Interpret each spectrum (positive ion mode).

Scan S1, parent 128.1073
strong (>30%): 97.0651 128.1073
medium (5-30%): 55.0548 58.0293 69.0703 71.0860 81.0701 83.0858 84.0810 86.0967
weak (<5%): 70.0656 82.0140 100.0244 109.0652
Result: The ion is C7H14NO+. Estimated probability 1.00. It comes off at 2.5 min.
Peaks: 128.1073 C7H14NO+ (precursor); 97.0651 C6H9O+ (CH5N lost); 86.0967 C5H12N+ (C2H2O lost); 84.0810 C5H10N+ (C2H4O lost); 83.0858 C6H11+ (CH3NO lost); 81.0701 C6H9+ (CH5NO lost); 71.0860 C5H11+ (C2H3NO lost); 70.0656 C4H8N+ (C3H6O lost); 69.0703 C5H9+ (C2H5NO lost); 58.0293 C2H4NO+ (C5H10 lost); 55.0548 C4H7+ (C3H7NO lost)

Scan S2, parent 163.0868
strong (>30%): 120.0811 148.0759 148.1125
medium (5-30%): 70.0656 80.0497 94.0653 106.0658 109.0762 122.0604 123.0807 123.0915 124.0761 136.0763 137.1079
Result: The ion is C9H11N2O+. Estimated probability 0.98. It comes off at 2.3 min.
Peaks: 136.0763 C8H10NO+ (HCN lost); 124.0761 C7H10NO+ (C2HN lost); 123.0807 C8H11O+ (CN2 lost); 122.0604 C7H8NO+ (C2H3N lost); 120.0811 C8H10N+ (HNCO lost); 109.0762 C6H9N2+ (C3H2O lost); 106.0658 C7H8N+ (C2H3NO lost); 94.0653 C6H8N+ (C3H3NO lost); 80.0497 C5H6N+ (C4H5NO lost); 70.0656 C4H8N+ (C5H3NO lost)

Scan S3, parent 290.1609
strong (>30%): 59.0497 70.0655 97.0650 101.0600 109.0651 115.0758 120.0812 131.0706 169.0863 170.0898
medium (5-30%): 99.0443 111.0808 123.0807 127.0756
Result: The ion is C13H24NO6+. Estimated probability 0.91. It comes off at 2.4 min.
Peaks: 169.0863 C9H13O3+ (C4H11NO3 lost); 131.0706 C6H11O3+ (C7H13NO3 lost); 127.0756 C7H11O2+ (C6H13NO4 lost); 123.0807 C8H11O+ (C5H13NO5 lost); 115.0758 C6H11O2+ (C7H13NO4 lost); 111.0808 C7H11O+ (C6H13NO5 lost); 109.0651 C7H9O+ (C6H15NO5 lost); 101.0600 C5H9O2+ (C8H15NO4 lost); 99.0443 C5H7O2+ (C8H17NO4 lost); 97.0650 C6H9O+ (C7H15NO5 lost); 59.0497 C3H7O+

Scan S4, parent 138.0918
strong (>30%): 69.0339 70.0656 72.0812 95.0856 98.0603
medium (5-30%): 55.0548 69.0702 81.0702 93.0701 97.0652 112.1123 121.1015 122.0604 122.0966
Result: The ion is C8H12NO+. Estimated probability 0.97. It comes off at 2.5 min.
Peaks: 122.0604 C7H8NO+ (CH4 lost); 98.0603 C5H8NO+ (C3H4 lost); 97.0652 C6H9O+ (C2H3N lost); 95.0856 C7H11+ (HNCO lost); 93.0701 C7H9+ (CH3NO lost); 81.0702 C6H9+ (C2H3NO lost); 72.0812 C4H10N+ (C4H2O lost); 70.0656 C4H8N+ (C4H4O lost); 69.0702 C5H9+ (C3H3NO lost); 69.0339 C4H5O+ (C4H7N lost); 55.0548 C4H7+ (C4H5NO lost)

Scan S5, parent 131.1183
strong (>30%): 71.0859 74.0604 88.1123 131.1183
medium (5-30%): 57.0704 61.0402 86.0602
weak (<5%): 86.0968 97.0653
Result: Likely formula C6H14N2O ([M+H]+, ion C6H15N2O+). Class: Organic carbonic acids and derivatives. Estimated probability 0.98. It comes off at 2.3 min.
Peaks: 131.1183 C6H15N2O+ (precursor); 88.1123 C5H14N+ (HNCO lost); 86.0968 C5H12N+ (CH3NO lost); 86.0602 C4H8NO+ (C2H7N lost); 74.0604 C3H8NO+ (C3H7N lost); 71.0859 C5H11+ (CH4N2O lost); 57.0704 C4H9+ (C2H6N2O lost)
Chance of each structure for C6H14N2O [M+H]+: 0.21 pentylurea, CCCCCNC(N)=O; 0.04 3-methylbutylurea, CC(C)CCNC(N)=O; 0.75 none of these

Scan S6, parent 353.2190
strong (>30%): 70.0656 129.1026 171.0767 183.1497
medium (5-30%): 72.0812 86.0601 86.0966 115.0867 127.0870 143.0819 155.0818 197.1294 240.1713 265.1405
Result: Likely formula C17H28N4O4 ([M+H]+, ion C17H29N4O4+). Estimated probability 0.98. It comes off at 2.5 min.
Peaks: 240.1713 C12H22N3O2+ (C5H7NO2 lost); 197.1294 C10H17N2O2+ (C7H12N2O2 lost); 183.1497 C10H19N2O+ (C7H10N2O3 lost); 171.0767 C7H11N2O3+ (C10H18N2O lost); 155.0818 C7H11N2O2+ (C10H18N2O2 lost); 143.0819 C6H11N2O2+; 129.1026 C6H13N2O+; 127.0870 C6H11N2O+; 115.0867 C5H11N2O+; 86.0966 C5H12N+; 86.0601 C4H8NO+; 72.0812 C4H10N+; 70.0656 C4H8N+

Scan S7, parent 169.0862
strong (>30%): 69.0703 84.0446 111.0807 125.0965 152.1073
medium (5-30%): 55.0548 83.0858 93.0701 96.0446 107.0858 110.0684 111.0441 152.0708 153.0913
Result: The ion is C9H13O3+. Estimated probability 0.99. It comes off at 2.4 min.
Peaks: 125.0965 C8H13O+ (CO2 lost); 111.0807 C7H11O+ (C2H2O2 lost); 111.0441 C6H7O2+ (C3H6O lost); 107.0858 C8H11+ (CH2O3 lost); 93.0701 C7H9+ (C2H4O3 lost); 83.0858 C6H11+ (C3H2O3 lost); 69.0703 C5H9+ (C4H4O3 lost); 55.0548 C4H7+ (C5H6O3 lost)

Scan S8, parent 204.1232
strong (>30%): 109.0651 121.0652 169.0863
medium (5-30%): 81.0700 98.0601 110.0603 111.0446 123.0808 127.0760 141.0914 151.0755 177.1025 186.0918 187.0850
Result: Likely formula C9H14O4 ([M+NH4]+, ion C9H18NO4+). Estimated probability 0.92. It comes off at 2.5 min.
Peaks: 169.0863 C9H13O3+ (H2O + NH3 lost); 151.0755 C9H11O2+ (2 H2O + NH3 lost); 141.0914 C8H13O2+ (CH5NO2 lost); 127.0760 C7H11O2+ (C2H7NO2 lost); 123.0808 C8H11O+ (CH7NO3 lost); 121.0652 C8H9O+ (CH9NO3 lost); 111.0446 C6H7O2+ (C3H11NO2 lost); 109.0651 C7H9O+ (C2H9NO3 lost); 81.0700 C6H9+ (C3H9NO4 lost)
Chance of each structure for C9H14O4 [M+NH4]+: 0.06 3-(2,2-dimethyl-5-oxooxolan-3-yl)propanoic acid, CC1(C)OC(=O)CC1CCC(=O)O; 0.04 3-hydroxy-5,5-dimethyl-3-(2-oxopropyl)oxolan-2-one, CC(=O)CC1(O)CC(C)(C)OC1=O; 0.90 none of these

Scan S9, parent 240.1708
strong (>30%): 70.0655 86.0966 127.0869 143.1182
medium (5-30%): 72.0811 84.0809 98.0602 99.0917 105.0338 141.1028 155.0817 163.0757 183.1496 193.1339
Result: The ion is C12H22N3O2+. Class: Carboxylic acids and derivatives. Estimated probability 0.98. It comes off at 2.5 min.
Peaks: 193.1339 C11H17N2O+ (CH5NO lost); 183.1496 C10H19N2O+ (C2H3NO lost); 155.0817 C7H11N2O2+ (C5H11N lost); 143.1182 C7H15N2O+ (C5H7NO lost); 141.1028 C7H13N2O+ (C5H9NO lost); 127.0869 C6H11N2O+ (C6H11NO lost); 105.0338 C7H5O+ (C5H17N3O lost); 99.0917 C5H11N2+ (C7H11NO2 lost); 98.0602 C5H8NO+ (C7H14N2O lost); 86.0966 C5H12N+ (C7H10N2O2 lost); 84.0809 C5H10N+ (C7H12N2O2 lost); 72.0811 C4H10N+ (C8H12N2O2 lost); 70.0655 C4H8N+ (C8H14N2O2 lost)

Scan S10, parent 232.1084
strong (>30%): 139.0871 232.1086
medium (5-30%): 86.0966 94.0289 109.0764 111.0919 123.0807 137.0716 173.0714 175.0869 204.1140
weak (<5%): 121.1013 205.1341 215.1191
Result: Likely formula C12H13N3O2 ([M+H]+, ion C12H14N3O2+). Estimated probability 0.96. It comes off at 2.4 min.
Peaks: 232.1086 C12H14N3O2+ (precursor); 204.1140 C11H14N3O+ (CO lost); 175.0869 C10H11N2O+ (C2H3NO lost); 173.0714 C10H9N2O+ (C2H5NO lost); 139.0871 C7H11N2O+ (C5H3NO lost); 137.0716 C7H9N2O+ (C5H5NO lost); 123.0807 C8H11O+ (C4H3N3O lost); 121.1013 C9H13+ (C3HN3O2 lost); 111.0919 C6H11N2+ (C6H3NO2 lost); 109.0764 C6H9N2+ (C6H5NO2 lost); 94.0289 C5H4NO+ (C7H10N2O lost)

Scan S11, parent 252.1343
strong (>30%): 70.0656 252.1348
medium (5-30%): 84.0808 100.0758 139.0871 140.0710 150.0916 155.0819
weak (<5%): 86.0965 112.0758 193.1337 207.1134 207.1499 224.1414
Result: Likely formula C12H17N3O3 ([M+H]+, ion C12H18N3O3+). Estimated probability 0.84. It comes off at 2.3 min.
Peaks: 252.1348 C12H18N3O3+ (precursor); 207.1134 C11H15N2O2+ (CH3NO lost); 193.1337 C11H17N2O+ (CHNO2 lost); 155.0819 C7H11N2O2+ (C5H7NO lost); 150.0916 C9H12NO+ (C3H6N2O2 lost); 140.0710 C7H10NO2+ (C5H8N2O lost); 139.0871 C7H11N2O+ (C5H7NO2 lost); 112.0758 C6H10NO+ (C6H8N2O2 lost); 100.0758 C5H10NO+ (C7H8N2O2 lost); 86.0965 C5H12N+ (C7H6N2O3 lost); 84.0808 C5H10N+ (C7H8N2O3 lost); 70.0656 C4H8N+ (C8H10N2O3 lost)

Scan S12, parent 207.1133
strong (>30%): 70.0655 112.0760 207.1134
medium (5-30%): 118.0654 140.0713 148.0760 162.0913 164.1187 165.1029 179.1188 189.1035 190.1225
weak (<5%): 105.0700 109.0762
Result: Likely formula C11H14N2O2 ([M+H]+, ion C11H15N2O2+). Estimated probability 0.94. It comes off at 2.5 min.
Peaks: 207.1134 C11H15N2O2+ (precursor); 189.1035 C11H13N2O+ (H2O lost); 179.1188 C10H15N2O+ (CO lost); 165.1029 C9H13N2O+ (C2H2O lost); 162.0913 C10H12NO+ (CH3NO lost); 148.0760 C9H10NO+ (C2H5NO lost); 140.0713 C7H10NO2+ (C4H5N lost); 118.0654 C8H8N+ (C3H7NO2 lost); 112.0760 C6H10NO+ (C5H5NO lost); 109.0762 C6H9N2+ (C5H6O2 lost); 105.0700 C8H9+ (C3H6N2O2 lost); 70.0655 C4H8N+ (C7H7NO2 lost)

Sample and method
Species: Homo sapiens
MS platform: Q Exactive
Material: tooth crown (enamel and dentin)
Method: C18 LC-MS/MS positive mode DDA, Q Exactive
Treatment: hydrogen peroxide bleaching
Title: phase 3 300 human teeth samples
